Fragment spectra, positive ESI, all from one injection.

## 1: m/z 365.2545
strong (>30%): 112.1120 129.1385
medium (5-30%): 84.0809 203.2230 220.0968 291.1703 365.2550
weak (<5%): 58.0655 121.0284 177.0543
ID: Ion C19H33N4O3+, likely [M+H]+ of C19H32N4O3; structure open. tR 2.7 min.
Peak assignments: 365.2550: C19H33N4O3+ precursor; 291.1703: C16H23N2O3+ (loss of C3H10N2); 220.0968: C12H14NO3+ (loss of C7H19N3); 203.2230: C10H27N4+ (loss of C9H6O3); 129.1385: C7H17N2+; 112.1120: C7H14N+; 84.0809: C5H10N+

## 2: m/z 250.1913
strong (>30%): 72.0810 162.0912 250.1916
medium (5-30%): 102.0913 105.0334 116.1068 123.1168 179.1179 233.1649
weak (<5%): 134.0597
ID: Ion C14H24N3O+, likely [M+H]+ of C14H23N3O; structure open. Likely class: Benzene and substituted derivatives. tR 2.3 min.
Candidates for C14H23N3O [M+H]+, with the chance of each: 17% N-[3-(4-aminobutylamino)propyl]benzamide, NCCCCNCCCNC(=O)c1ccccc1 (in silico); 3% N-[4-(3-aminopropylamino)butyl]benzamide, NCCCNCCCCNC(=O)c1ccccc1; 80% other
Peak assignments: 250.1916: C14H24N3O+ precursor; 233.1649: C14H21N2O+ (loss of NH3); 179.1179: C10H15N2O+ (loss of C4H9N); 162.0912: C10H12NO+ (loss of C4H12N2); 123.1168: C9H15+ (loss of C5H9N3O); 116.1068: C6H14NO+ (loss of C8H10N2); 105.0334: C7H5O+ (loss of C7H19N3); 102.0913: C5H12NO+ (loss of C9H12N2); 72.0810: C4H10N+ (loss of C10H14N2O)

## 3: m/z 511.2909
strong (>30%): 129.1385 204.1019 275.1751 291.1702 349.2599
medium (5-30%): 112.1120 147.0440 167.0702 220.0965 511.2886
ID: Ion C28H39N4O5+, likely [M+H]+ of C28H38N4O5; structure open. Likely class: Cinnamic acids and derivatives. tR 2.7 min.
Candidates for C28H38N4O5 [M+H]+, with the chance of each: 27% NCCCNCCCCNCCCN(C(=O)C=Cc1ccc(O)cc1)C(=O)C=Cc1ccc(O)c(O)c1; 7% O=C(C=Cc1ccc(O)cc1)NCCCNCCCCNCCCNC(=O)C=Cc1ccc(O)c(O)c1 (in silico); 66% other
Peak assignments: 511.2886: C28H39N4O5+ precursor; 349.2599: C19H33N4O2+ (loss of C9H6O3); 291.1702: C16H23N2O3+; 275.1751: C16H23N2O2+; 220.0965: C12H14NO3+; 204.1019: C12H14NO2+; 167.0702: C9H11O3+; 147.0440: C9H7O2+; 129.1385: C7H17N2+; 112.1120: C7H14N+

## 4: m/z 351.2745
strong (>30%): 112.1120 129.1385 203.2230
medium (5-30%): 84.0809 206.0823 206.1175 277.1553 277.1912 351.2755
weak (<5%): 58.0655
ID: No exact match. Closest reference: FA 8:2;O amide of spermine ([M+H-H2O]+ 323.2805), shifted by +27.9949 (+CO). That gives C19H35N4O2+. Treat the relationship as a lead only. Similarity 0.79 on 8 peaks. tR 2.4 min.
Peak assignments: 351.2755: C19H35N4O2+ precursor; 277.1912: C16H25N2O2+ (loss of C3H10N2); 206.1175: C12H16NO2+ (loss of C7H19N3); 129.1385: C7H17N2+; 112.1120: C7H14N+; 84.0809: C5H10N+; 58.0655: C3H8N+

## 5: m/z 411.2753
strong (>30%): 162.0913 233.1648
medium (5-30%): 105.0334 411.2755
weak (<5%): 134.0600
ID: Ion C24H35N4O2+, likely [M+H]+ of C24H34N4O2; structure open. tR 3.0 min.
Peak assignments: 411.2755: C24H35N4O2+ precursor; 233.1648: C14H21N2O+ (loss of C10H14N2O); 162.0913: C10H12NO+; 105.0334: C7H5O+

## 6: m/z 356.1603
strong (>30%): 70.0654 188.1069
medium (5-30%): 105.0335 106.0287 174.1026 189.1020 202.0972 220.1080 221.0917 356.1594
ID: Ion C19H22N3O4+, likely [M+H]+ of C19H21N3O4; structure open. tR 2.8 min.
Peak assignments: 356.1594: C19H22N3O4+ precursor; 221.0917: C11H13N2O3+ (loss of C8H9NO); 220.1080: C11H14N3O2+ (loss of C8H8O2); 202.0972: C11H12N3O+ (loss of C8H10O3); 189.1020: C11H13N2O+ (loss of C8H9NO3); 188.1069: C12H14NO+ (loss of C7H8N2O3); 174.1026: C10H12N3+ (loss of C9H10O4); 106.0287: C6H4NO+; 105.0335: C7H5O+; 70.0654: C4H8N+

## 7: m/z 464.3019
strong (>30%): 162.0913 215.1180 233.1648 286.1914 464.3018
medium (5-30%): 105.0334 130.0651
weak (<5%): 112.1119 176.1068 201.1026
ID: Ion C27H38N5O2+, likely [M+H]+ of C27H37N5O2; structure open. tR 2.9 min.
Peak assignments: 464.3018: C27H38N5O2+ precursor; 286.1914: C17H24N3O+ (loss of C10H14N2O); 233.1648: C14H21N2O+; 215.1180: C13H15N2O+; 201.1026: C12H13N2O+; 176.1068: C11H14NO+; 162.0913: C10H12NO+; 130.0651: C9H8N+; 105.0334: C7H5O+

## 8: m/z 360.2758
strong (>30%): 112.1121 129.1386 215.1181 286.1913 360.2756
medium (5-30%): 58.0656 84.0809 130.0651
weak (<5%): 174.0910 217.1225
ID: Ion C20H34N5O+, likely [M+H]+ of C20H33N5O; structure open. tR 2.9 min.
Candidates for C20H33N5O [M+H]+, with the chance of each: 12% NCCCNCCCCNCCCNC(=O)Cc1cc2ccccc2[nH]1 (in silico); 5% NCCCNCCCCNCCCNC(=O)Cc1c[nH]c2ccccc12 (in silico); 83% other
Peak assignments: 360.2756: C20H34N5O+ precursor; 286.1913: C17H24N3O+ (loss of C3H10N2); 215.1181: C13H15N2O+ (loss of C7H19N3); 174.0910: C11H12NO+ (loss of C9H22N4); 130.0651: C9H8N+; 129.1386: C7H17N2+; 112.1121: C7H14N+; 84.0809: C5H10N+; 58.0656: C3H8N+

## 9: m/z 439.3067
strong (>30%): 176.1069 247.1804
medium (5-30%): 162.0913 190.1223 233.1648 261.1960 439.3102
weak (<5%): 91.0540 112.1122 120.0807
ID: Ion C26H39N4O2+, likely [M+H]+ of C26H38N4O2; structure open. Likely class: Benzene and substituted derivatives. tR 3.2 min.
Candidates for C26H38N4O2 [M+H]+, with the chance of each: 21% O=C(Cc1ccccc1)NCCCNCCCCNCCCNC(=O)Cc1ccccc1; 79% other
Peak assignments: 439.3102: C26H39N4O2+ precursor; 261.1960: C16H25N2O+ (loss of C10H14N2O); 247.1804: C15H23N2O+ (loss of C11H16N2O); 233.1648: C14H21N2O+; 190.1223: C12H16NO+; 176.1069: C11H14NO+; 162.0913: C10H12NO+

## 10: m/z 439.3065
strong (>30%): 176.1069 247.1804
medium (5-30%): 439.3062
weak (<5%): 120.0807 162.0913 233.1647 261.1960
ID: Ion C26H39N4O2+, likely [M+H]+ of C26H38N4O2; structure open. tR 2.8 min.
Candidates for C26H38N4O2 [M+H]+, with the chance of each: 21% O=C(Cc1ccccc1)NCCCNCCCCNCCCNC(=O)Cc1ccccc1; 79% other
Peak assignments: 439.3062: C26H39N4O2+ precursor; 247.1804: C15H23N2O+ (loss of C11H16N2O); 176.1069: C11H14NO+; 162.0913: C10H12NO+

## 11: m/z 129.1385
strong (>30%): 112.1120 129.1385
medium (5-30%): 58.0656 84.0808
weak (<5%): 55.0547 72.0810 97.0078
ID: Composition C7H17N2+; not identified further. tR 2.7 min.
Peak assignments: 129.1385: C7H17N2+ precursor; 112.1120: C7H14N+ (loss of NH3); 84.0808: C5H10N+ (loss of C2H7N); 72.0810: C4H10N+ (loss of C3H7N); 58.0656: C3H8N+ (loss of C4H9N)

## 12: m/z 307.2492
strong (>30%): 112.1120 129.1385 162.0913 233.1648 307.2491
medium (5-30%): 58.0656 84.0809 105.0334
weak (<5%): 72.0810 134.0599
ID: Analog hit: FA 8:2;O amide of spermine | [M+H-H2O]+ | delta -16.0313 | -CH4. That gives C17H31N4O+. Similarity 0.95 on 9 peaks. tR 2.6 min.
Peak assignments: 307.2491: C17H31N4O+ precursor; 233.1648: C14H21N2O+ (loss of C3H10N2); 162.0913: C10H12NO+ (loss of C7H19N3); 134.0599: C8H8NO+ (loss of C9H23N3); 129.1385: C7H17N2+ (loss of C10H14N2O); 112.1120: C7H14N+ (loss of C10H17N3O); 105.0334: C7H5O+; 84.0809: C5H10N+; 72.0810: C4H10N+; 58.0656: C3H8N+

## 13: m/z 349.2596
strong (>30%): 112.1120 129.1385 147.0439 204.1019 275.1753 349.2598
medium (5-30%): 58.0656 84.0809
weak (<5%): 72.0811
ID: Ion C19H33N4O2+, likely [M+H]+ of C19H32N4O2; structure open. tR 2.9 min.
Candidates for C19H32N4O2 [M+H]+, with the chance of each: 19% NCCCNCCCCNCCCNC(=O)C=Cc1ccc(O)cc1 (in silico); 13% NCCCNCCCCNCCCNC(=O)C=Cc1cccc(O)c1; 68% other
Peak assignments: 349.2598: C19H33N4O2+ precursor; 275.1753: C16H23N2O2+ (loss of C3H10N2); 204.1019: C12H14NO2+ (loss of C7H19N3); 147.0439: C9H7O2+; 129.1385: C7H17N2+; 112.1120: C7H14N+; 84.0809: C5H10N+; 72.0811: C4H10N+; 58.0656: C3H8N+

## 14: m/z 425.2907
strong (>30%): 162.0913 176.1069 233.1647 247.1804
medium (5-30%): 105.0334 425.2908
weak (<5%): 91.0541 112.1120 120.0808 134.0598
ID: Ion C25H37N4O2+, likely [M+H]+ of C25H36N4O2; structure open. tR 2.7 min.
Candidates for C25H36N4O2 [M+H]+, with the chance of each: 13% O=C(Cc1ccccc1)NCCCNCCCCNCCCNC(=O)c1ccccc1 (in silico); 87% other
Peak assignments: 425.2908: C25H37N4O2+ precursor; 247.1804: C15H23N2O+ (loss of C10H14N2O); 233.1647: C14H21N2O+ (loss of C11H16N2O); 176.1069: C11H14NO+; 162.0913: C10H12NO+; 105.0334: C7H5O+

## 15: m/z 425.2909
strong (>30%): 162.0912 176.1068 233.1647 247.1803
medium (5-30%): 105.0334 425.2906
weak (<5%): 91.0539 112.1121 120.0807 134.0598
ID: Ion C25H37N4O2+, likely [M+H]+ of C25H36N4O2; structure open. tR 3.1 min.
Candidates for C25H36N4O2 [M+H]+, with the chance of each: 13% O=C(Cc1ccccc1)NCCCNCCCCNCCCNC(=O)c1ccccc1 (in silico); 87% other
Peak assignments: 425.2906: C25H37N4O2+ precursor; 247.1803: C15H23N2O+ (loss of C10H14N2O); 233.1647: C14H21N2O+ (loss of C11H16N2O); 176.1068: C11H14NO+; 162.0912: C10H12NO+; 105.0334: C7H5O+

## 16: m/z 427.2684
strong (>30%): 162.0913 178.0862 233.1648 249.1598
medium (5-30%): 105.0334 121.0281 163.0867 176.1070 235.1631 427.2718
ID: Unassigned. tR 2.4 min.

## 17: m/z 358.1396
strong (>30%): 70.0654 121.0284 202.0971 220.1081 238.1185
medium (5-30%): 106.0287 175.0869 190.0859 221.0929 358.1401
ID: Ion C18H20N3O5+, likely [M+H]+ of C18H19N3O5; structure open. tR 3.1 min.
Peak assignments: 358.1401: C18H20N3O5+ precursor; 238.1185: C11H16N3O3+ (loss of C7H4O2); 221.0929: C11H13N2O3+ (loss of C7H7NO2); 220.1081: C11H14N3O2+ (loss of C7H6O3); 202.0971: C11H12N3O+ (loss of C7H8O4); 190.0859: C11H12NO2+ (loss of C7H8N2O3); 175.0869: C10H11N2O+ (loss of C8H9NO4); 121.0284: C7H5O2+; 106.0287: C6H4NO+; 70.0654: C4H8N+

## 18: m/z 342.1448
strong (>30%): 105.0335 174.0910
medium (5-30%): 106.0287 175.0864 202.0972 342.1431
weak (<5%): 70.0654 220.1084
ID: Ion C18H20N3O4+, likely [M+H]+ of C18H19N3O4; structure open. tR 2.6 min.
Candidates for C18H19N3O4 [M+H]+, with the chance of each: 14% O=C(NCCCC(NC(=O)c1cccnc1)C(=O)O)c1ccccc1 (in silico); 11% O=C(NCCCC(NC(=O)c1ccccc1)C(=O)O)c1cccnc1 (in silico); 75% other
Peak assignments: 342.1431: C18H20N3O4+ precursor; 202.0972: C11H12N3O+ (loss of C7H8O3); 175.0864: C10H11N2O+ (loss of C8H9NO3); 174.0910: C11H12NO+ (loss of C7H8N2O3); 106.0287: C6H4NO+; 105.0335: C7H5O+

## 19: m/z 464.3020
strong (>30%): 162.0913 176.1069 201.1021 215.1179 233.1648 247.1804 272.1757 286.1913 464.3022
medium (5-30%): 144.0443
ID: Ion C27H38N5O2+, likely [M+H]+ of C27H37N5O2; structure open. tR 3.3 min.
Peak assignments: 464.3022: C27H38N5O2+ precursor; 286.1913: C17H24N3O+ (loss of C10H14N2O); 272.1757: C16H22N3O+ (loss of C11H16N2O); 247.1804: C15H23N2O+; 233.1648: C14H21N2O+; 215.1179: C13H15N2O+; 201.1021: C12H13N2O+; 176.1069: C11H14NO+; 162.0913: C10H12NO+; 144.0443: C9H6NO+

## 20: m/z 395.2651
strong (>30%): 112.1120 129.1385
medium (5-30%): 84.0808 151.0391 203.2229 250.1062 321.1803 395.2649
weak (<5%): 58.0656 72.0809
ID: Ion formula probably C20H35N4O4+. tR 2.5 min.
Peak assignments: 395.2649: C20H35N4O4+ precursor; 321.1803: C17H25N2O4+ (loss of C3H10N2); 203.2229: C10H27N4+ (loss of C10H8O4); 151.0391: C8H7O3+; 129.1385: C7H17N2+; 112.1120: C7H14N+; 84.0808: C5H10N+

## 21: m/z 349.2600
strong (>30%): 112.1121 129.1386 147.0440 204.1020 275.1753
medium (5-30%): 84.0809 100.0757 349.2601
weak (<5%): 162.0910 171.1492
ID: Ion C19H33N4O2+, likely [M+H]+ of C19H32N4O2; structure open. tR 2.5 min.
Candidates for C19H32N4O2 [M+H]+, with the chance of each: 19% NCCCNCCCCNCCCNC(=O)C=Cc1ccc(O)cc1 (in silico); 13% NCCCNCCCCNCCCNC(=O)C=Cc1cccc(O)c1; 68% other
Peak assignments: 349.2601: C19H33N4O2+ precursor; 275.1753: C16H23N2O2+ (loss of C3H10N2); 204.1020: C12H14NO2+ (loss of C7H19N3); 171.1492: C9H19N2O+ (loss of C10H14N2O); 162.0910: C10H12NO+ (loss of C9H21N3O); 147.0440: C9H7O2+; 129.1386: C7H17N2+; 112.1121: C7H14N+; 100.0757: C5H10NO+; 84.0809: C5H10N+

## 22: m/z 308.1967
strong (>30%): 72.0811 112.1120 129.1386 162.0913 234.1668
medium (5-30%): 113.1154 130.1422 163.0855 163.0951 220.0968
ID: Ion C16H26N3O3+, likely [M+H]+ of C16H25N3O3; structure open. tR 2.4 min.
Peak assignments: 220.0968: C12H14NO3+ (loss of C4H12N2); 162.0913: C10H12NO+ (loss of C6H14N2O2); 129.1386: C7H17N2+ (loss of C9H9NO3); 112.1120: C7H14N+ (loss of C9H12N2O3); 72.0811: C4H10N+

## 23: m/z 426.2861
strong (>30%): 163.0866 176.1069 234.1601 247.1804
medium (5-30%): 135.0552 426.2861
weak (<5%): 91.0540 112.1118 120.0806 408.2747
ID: Ion C24H36N5O2+, likely [M+H]+ of C24H35N5O2; structure open. tR 2.5 min.
Candidates for C24H35N5O2 [M+H]+, with the chance of each: 11% O=C(Cc1ccccc1)NCCCNCCCCNCCCNC(=O)c1ccccn1 (in silico); 89% other
Peak assignments: 426.2861: C24H36N5O2+ precursor; 247.1804: C15H23N2O+ (loss of C9H13N3O); 234.1601: C13H20N3O+ (loss of C11H16N2O); 176.1069: C11H14NO+; 163.0866: C9H11N2O+; 135.0552: C7H7N2O+

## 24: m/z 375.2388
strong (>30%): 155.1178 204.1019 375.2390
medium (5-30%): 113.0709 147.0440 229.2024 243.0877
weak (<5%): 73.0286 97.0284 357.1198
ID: Ion formula probably C20H31N4O3+. tR 2.6 min.
Peak assignments: 375.2390: C20H31N4O3+ precursor; 229.2024: C11H25N4O+ (loss of C9H6O2); 204.1019: C12H14NO2+ (loss of C8H17N3O); 155.1178: C8H15N2O+; 147.0440: C9H7O2+; 113.0709: C5H9N2O+; 97.0284: C5H5O2+

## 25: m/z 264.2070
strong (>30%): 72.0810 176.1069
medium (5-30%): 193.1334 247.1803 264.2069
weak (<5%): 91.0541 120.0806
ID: Ion C15H26N3O+, likely [M+H]+ of C15H25N3O; structure open. Likely class: Benzene and substituted derivatives. tR 2.7 min.
Candidates for C15H25N3O [M+H]+, with the chance of each: 18% NCCCCNCCCNC(=O)Cc1ccccc1 (in silico); 82% other
Peak assignments: 264.2069: C15H26N3O+ precursor; 247.1803: C15H23N2O+ (loss of NH3); 193.1334: C11H17N2O+ (loss of C4H9N); 176.1069: C11H14NO+ (loss of C4H12N2); 72.0810: C4H10N+ (loss of C11H16N2O)

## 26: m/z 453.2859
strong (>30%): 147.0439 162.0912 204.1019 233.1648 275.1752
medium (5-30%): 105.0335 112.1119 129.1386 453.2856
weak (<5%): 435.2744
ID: Ion C26H37N4O3+, likely [M+H]+ of C26H36N4O3; structure open. tR 2.7 min.
Candidates for C26H36N4O3 [M+H]+, with the chance of each: 16% O=C(C=Cc1ccc(O)cc1)NCCCNCCCCNCCCNC(=O)c1ccccc1 (in silico); 84% other
Peak assignments: 453.2856: C26H37N4O3+ precursor; 275.1752: C16H23N2O2+ (loss of C10H14N2O); 233.1648: C14H21N2O+; 204.1019: C12H14NO2+; 162.0912: C10H12NO+; 147.0439: C9H7O2+; 129.1386: C7H17N2+; 112.1119: C7H14N+; 105.0335: C7H5O+

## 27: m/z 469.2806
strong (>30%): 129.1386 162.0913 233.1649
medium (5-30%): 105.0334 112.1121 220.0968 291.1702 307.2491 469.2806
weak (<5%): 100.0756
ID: Ion C26H37N4O4+, likely [M+H]+ of C26H36N4O4; structure open. tR 2.3 min.
Peak assignments: 469.2806: C26H37N4O4+ precursor; 307.2491: C17H31N4O+ (loss of C9H6O3); 291.1702: C16H23N2O3+ (loss of C10H14N2O); 233.1649: C14H21N2O+; 220.0968: C12H14NO3+; 162.0913: C10H12NO+; 129.1386: C7H17N2+; 112.1121: C7H14N+; 105.0334: C7H5O+; 100.0756: C5H10NO+

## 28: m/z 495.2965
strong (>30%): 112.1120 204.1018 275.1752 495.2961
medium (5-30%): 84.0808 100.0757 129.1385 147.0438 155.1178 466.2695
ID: Ion C28H39N4O4+, likely [M+H]+ of C28H38N4O4; structure open. tR 2.5 min.
Candidates for C28H38N4O4 [M+H]+, with the chance of each: 36% O=C1CC(c2ccc(O)cc2)NCCCNCCCCN(C(=O)C=Cc2ccc(O)cc2)CCCN1; 7% O=C1CC2NCCCNCCCCN(CCCN1)C(=O)CCc1ccc(O)c(c1)Oc1ccc2cc1 (in silico); 57% other
Peak assignments: 495.2961: C28H39N4O4+ precursor; 466.2695: C27H36N3O4+ (loss of CH3N); 275.1752: C16H23N2O2+; 204.1018: C12H14NO2+; 155.1178: C8H15N2O+; 147.0438: C9H7O2+; 129.1385: C7H17N2+; 112.1120: C7H14N+; 100.0757: C5H10NO+; 84.0808: C5H10N+

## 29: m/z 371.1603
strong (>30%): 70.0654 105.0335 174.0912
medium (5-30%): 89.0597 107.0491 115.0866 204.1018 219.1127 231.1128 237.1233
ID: Ion C20H23N2O5+, likely [M+H]+ of C20H22N2O5; structure open. tR 3.2 min.
Candidates for C20H22N2O5 [M+H]+, with the chance of each: 15% O=C(Cc1ccc(O)cc1)NC(CCCNC(=O)c1ccccc1)C(=O)O (in silico); 85% other
Peak assignments: 237.1233: C12H17N2O3+ (loss of C8H6O2); 231.1128: C13H15N2O2+ (loss of C7H8O3); 219.1127: C12H15N2O2+ (loss of C8H8O3); 204.1018: C12H14NO2+ (loss of C8H9NO3); 174.0912: C11H12NO+ (loss of C9H11NO4); 115.0866: C5H11N2O+; 107.0491: C7H7O+; 105.0335: C7H5O+; 70.0654: C4H8N+

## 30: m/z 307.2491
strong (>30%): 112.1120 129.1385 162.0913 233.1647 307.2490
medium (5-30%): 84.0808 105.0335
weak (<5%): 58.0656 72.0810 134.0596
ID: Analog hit: FA 8:2;O amide of spermine | [M+H-H2O]+ | delta -16.0313 | -CH4. Ion formula C17H31N4O+. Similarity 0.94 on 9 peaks. tR 3.0 min.
Peak assignments: 307.2490: C17H31N4O+ precursor; 233.1647: C14H21N2O+ (loss of C3H10N2); 162.0913: C10H12NO+ (loss of C7H19N3); 134.0596: C8H8NO+ (loss of C9H23N3); 129.1385: C7H17N2+ (loss of C10H14N2O); 112.1120: C7H14N+ (loss of C10H17N3O); 105.0335: C7H5O+; 84.0808: C5H10N+; 72.0810: C4H10N+; 58.0656: C3H8N+

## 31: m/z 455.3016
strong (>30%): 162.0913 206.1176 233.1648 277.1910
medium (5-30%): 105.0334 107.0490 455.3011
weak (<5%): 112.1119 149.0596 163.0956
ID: Ion formula probably C26H39N4O3+. tR 2.5 min.
Peak assignments: 455.3011: C26H39N4O3+ precursor; 277.1910: C16H25N2O2+ (loss of C10H14N2O); 233.1648: C14H21N2O+; 206.1176: C12H16NO2+; 162.0913: C10H12NO+; 149.0596: C9H9O2+; 112.1119: C7H14N+; 107.0490: C7H7O+; 105.0334: C7H5O+

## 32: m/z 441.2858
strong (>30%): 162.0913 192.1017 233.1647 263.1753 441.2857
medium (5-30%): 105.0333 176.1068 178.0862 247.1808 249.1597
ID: Ion C25H37N4O3+, likely [M+H]+ of C25H36N4O3; structure open. Likely class: Benzene and substituted derivatives. tR 2.5 min.
Candidates for C25H36N4O3 [M+H]+, with the chance of each: 11% O=C(Cc1ccc(O)cc1)NCCCNCCCCNCCCNC(=O)c1ccccc1 (in silico); 89% other
Peak assignments: 441.2857: C25H37N4O3+ precursor; 263.1753: C15H23N2O2+ (loss of C10H14N2O); 249.1597: C14H21N2O2+ (loss of C11H16N2O); 247.1808: C15H23N2O+ (loss of C10H14N2O2); 233.1647: C14H21N2O+; 192.1017: C11H14NO2+; 178.0862: C10H12NO2+; 176.1068: C11H14NO+; 162.0913: C10H12NO+; 105.0333: C7H5O+

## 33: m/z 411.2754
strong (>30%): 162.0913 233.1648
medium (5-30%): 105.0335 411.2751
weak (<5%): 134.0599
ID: Ion C24H35N4O2+, likely [M+H]+ of C24H34N4O2; structure open. tR 2.6 min.
Peak assignments: 411.2751: C24H35N4O2+ precursor; 233.1648: C14H21N2O+ (loss of C10H14N2O); 162.0913: C10H12NO+; 105.0335: C7H5O+

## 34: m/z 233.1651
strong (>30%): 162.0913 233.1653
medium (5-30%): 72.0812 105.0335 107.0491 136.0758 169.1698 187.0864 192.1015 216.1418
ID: Composition C14H21N2O+; not identified further. tR 2.4 min.
Peak assignments: 233.1653: C14H21N2O+ precursor; 162.0913: C10H12NO+ (loss of C4H9N); 136.0758: C8H10NO+ (loss of C6H11N); 107.0491: C7H7O+ (loss of C7H14N2); 105.0335: C7H5O+ (loss of C7H16N2); 72.0812: C4H10N+ (loss of C10H11NO)

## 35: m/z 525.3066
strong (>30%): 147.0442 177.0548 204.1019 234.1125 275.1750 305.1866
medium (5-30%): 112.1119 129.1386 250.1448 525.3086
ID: Ion C29H41N4O5+, likely [M+H]+ of C29H40N4O5; structure open. tR 3.0 min.
Candidates for C29H40N4O5 [M+H]+, with the chance of each: 22% COc1cc(C=CC(=O)N(CCCNCCCCNCCCN)C(=O)C=Cc2ccc(O)cc2)ccc1O; 13% COc1cc(C=CC(=O)NCCCNCCCCNCCCNC(=O)C=Cc2ccc(O)cc2)ccc1O (in silico); 65% other
Peak assignments: 525.3086: C29H41N4O5+ precursor; 305.1866: C17H25N2O3+; 275.1750: C16H23N2O2+; 234.1125: C13H16NO3+; 204.1019: C12H14NO2+; 177.0548: C10H9O3+; 147.0442: C9H7O2+; 129.1386: C7H17N2+; 112.1119: C7H14N+

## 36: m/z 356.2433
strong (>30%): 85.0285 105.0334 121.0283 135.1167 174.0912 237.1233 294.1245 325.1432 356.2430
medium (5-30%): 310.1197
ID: [M+H]+ of CAR 12:2;O, C19H33NO5 (rule-based lipid annotation). Only the carbons, unsaturation and extra oxygens of the chain are known. tR 3.3 min.
Peak assignments: 356.2430: C19H34NO5+ precursor; 174.0912: C11H12NO+ (loss of C8H22O4); 135.1167: C10H15+; 121.0283: C7H5O2+; 105.0334: C7H5O+; 85.0285: C4H5O2+

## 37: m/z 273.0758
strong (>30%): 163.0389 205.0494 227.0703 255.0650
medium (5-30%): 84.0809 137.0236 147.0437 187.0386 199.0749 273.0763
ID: Ion C15H13O5+; neutral C15H12O5, RDBE 10; structure open. tR 3.1 min.
Peak assignments: 273.0763: C15H13O5+ precursor; 255.0650: C15H11O4+ (loss of H2O); 227.0703: C14H11O3+ (loss of CH2O2); 205.0494: C11H9O4+ (loss of C4H4O); 199.0749: C13H11O2+ (loss of C2H2O3); 187.0386: C11H7O3+ (loss of C4H6O2); 163.0389: C9H7O3+ (loss of C6H6O2); 147.0437: C9H7O2+ (loss of C6H6O3); 137.0236: C7H5O3+ (loss of C8H8O2)

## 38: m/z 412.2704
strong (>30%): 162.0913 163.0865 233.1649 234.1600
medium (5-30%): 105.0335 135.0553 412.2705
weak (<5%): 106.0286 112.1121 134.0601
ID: Ion C23H34N5O2+, likely [M+H]+ of C23H33N5O2; structure open. tR 2.4 min.
Peak assignments: 412.2705: C23H34N5O2+ precursor; 234.1600: C13H20N3O+ (loss of C10H14N2O); 233.1649: C14H21N2O+ (loss of C9H13N3O); 163.0865: C9H11N2O+; 162.0913: C10H12NO+; 135.0553: C7H7N2O+; 105.0335: C7H5O+

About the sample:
Source given for the study: environmental samples
Instrument: Q Exactive
Study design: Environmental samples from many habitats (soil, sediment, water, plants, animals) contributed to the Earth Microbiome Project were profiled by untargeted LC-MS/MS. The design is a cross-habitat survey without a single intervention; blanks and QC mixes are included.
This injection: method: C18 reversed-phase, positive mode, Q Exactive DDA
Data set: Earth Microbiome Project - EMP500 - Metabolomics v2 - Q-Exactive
